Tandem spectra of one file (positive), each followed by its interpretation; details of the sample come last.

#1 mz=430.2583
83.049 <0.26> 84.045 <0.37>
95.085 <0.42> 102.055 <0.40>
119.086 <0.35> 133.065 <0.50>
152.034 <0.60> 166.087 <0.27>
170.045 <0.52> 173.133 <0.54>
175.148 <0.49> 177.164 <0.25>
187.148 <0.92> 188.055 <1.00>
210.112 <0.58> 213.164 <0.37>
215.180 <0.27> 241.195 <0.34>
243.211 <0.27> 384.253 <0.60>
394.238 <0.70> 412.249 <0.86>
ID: The ion is C25H36NO5+. tR 3.6 min.
Assigned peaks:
412.249: C25H34NO4+ (H2O lost)
394.238: C25H32NO3+ (2 H2O lost)
384.253: C24H34NO3+ (CH2O2 lost)
243.211: C18H27+
241.195: C18H25+
215.180: C16H23+
213.164: C16H21+
210.112: C11H16NO3+
188.055: C7H10NO5+
187.148: C14H19+
177.164: C13H21+
175.148: C13H19+
173.133: C13H17+
170.045: C7H8NO4+
166.087: C9H12NO2+
152.034: C7H6NO3+
133.065: C9H9O+
119.086: C9H11+
102.055: C4H8NO2+
95.085: C7H11+
84.045: C4H6NO+
83.049: C5H7O+

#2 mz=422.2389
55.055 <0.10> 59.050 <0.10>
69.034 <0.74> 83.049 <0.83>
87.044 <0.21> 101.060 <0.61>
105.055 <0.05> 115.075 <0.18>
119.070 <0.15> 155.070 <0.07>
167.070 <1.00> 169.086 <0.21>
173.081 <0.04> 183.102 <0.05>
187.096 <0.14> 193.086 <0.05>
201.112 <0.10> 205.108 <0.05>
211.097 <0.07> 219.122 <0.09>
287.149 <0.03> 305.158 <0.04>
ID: Likely formula C19H32O9 ([M+NH4]+, ion C19H36NO9+). Class: Carboxylic acids and derivatives. tR 3.6 min.
Assigned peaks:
305.158: C14H25O7+
219.122: C10H19O5+
211.097: C11H15O4+
205.108: C9H17O5+
201.112: C10H17O4+
193.086: C11H13O3+
187.096: C9H15O4+
183.102: C10H15O3+
169.086: C9H13O3+
167.070: C9H11O3+
155.070: C8H11O3+
119.070: C5H11O3+
115.075: C6H11O2+
105.055: C4H9O3+
101.060: C5H9O2+
87.044: C4H7O2+
83.049: C5H7O+
69.034: C4H5O+
59.050: C3H7O+
55.055: C4H7+

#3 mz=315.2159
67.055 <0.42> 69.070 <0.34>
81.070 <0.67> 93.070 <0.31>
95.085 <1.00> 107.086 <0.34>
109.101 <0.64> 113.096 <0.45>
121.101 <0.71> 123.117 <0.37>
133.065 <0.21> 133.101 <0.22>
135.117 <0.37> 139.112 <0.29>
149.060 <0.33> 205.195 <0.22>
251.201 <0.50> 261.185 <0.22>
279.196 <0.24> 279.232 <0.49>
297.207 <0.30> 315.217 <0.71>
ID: The ion is C17H31O5+. tR 3.6 min.
Assigned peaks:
315.217: precursor
297.207: C17H29O4+ (H2O lost)
279.196: C17H27O3+ (2 H2O lost)
261.185: C17H25O2+ (3 H2O lost)
251.201: C16H27O2+ (CH2O2 + H2O lost)
205.195: C15H25+
149.060: C9H9O2+
139.112: C9H15O+
135.117: C10H15+
133.101: C10H13+
133.065: C9H9O+
123.117: C9H15+
121.101: C9H13+
113.096: C7H13O+
109.101: C8H13+
107.086: C8H11+
95.085: C7H11+
93.070: C7H9+
81.070: C6H9+
69.070: C5H9+
67.055: C5H7+

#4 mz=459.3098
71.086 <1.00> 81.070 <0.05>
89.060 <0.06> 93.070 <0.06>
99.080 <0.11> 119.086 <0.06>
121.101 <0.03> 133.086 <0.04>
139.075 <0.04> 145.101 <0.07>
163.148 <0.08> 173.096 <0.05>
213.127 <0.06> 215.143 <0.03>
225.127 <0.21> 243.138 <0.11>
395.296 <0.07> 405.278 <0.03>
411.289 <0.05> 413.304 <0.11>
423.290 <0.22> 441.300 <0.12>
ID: The ion is C28H43O5+. tR 3.7 min.
Assigned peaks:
441.300: C28H41O4+ (H2O lost)
423.290: C28H39O3+ (2 H2O lost)
413.304: C27H41O3+ (CH2O2 lost)
411.289: C27H39O3+ (CH4O2 lost)
395.296: C27H39O2+ (CH2O2 + H2O lost)
243.138: C16H19O2+
225.127: C16H17O+
213.127: C15H17O+
173.096: C12H13O+
163.148: C12H19+
145.101: C11H13+
119.086: C9H11+
99.080: C6H11O+
93.070: C7H9+
81.070: C6H9+
71.086: C5H11+

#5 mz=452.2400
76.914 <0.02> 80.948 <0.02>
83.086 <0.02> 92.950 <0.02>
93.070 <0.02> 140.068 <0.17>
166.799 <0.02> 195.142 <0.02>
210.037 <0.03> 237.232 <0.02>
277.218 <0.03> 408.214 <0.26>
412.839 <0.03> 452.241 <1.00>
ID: Likely formula C25H35NO5 ([M+Na]+, ion C25H35NNaO5+). This ion alone may not settle the call. tR 3.8 min.
Assigned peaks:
452.241: precursor
408.214: C23H31NNaO4+ (C2H4O lost)
277.218: C18H29O2+
210.037: C7H9NNaO5+
140.068: C5H11NNaO2+
93.070: C7H9+
83.086: C6H11+

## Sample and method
Source given for the study: environmental samples
Instrument: Q Exactive
Preparation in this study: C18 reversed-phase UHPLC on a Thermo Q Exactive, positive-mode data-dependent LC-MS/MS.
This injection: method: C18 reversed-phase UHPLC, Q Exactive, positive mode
Dataset: EMP 500 Metabolomics
Tags: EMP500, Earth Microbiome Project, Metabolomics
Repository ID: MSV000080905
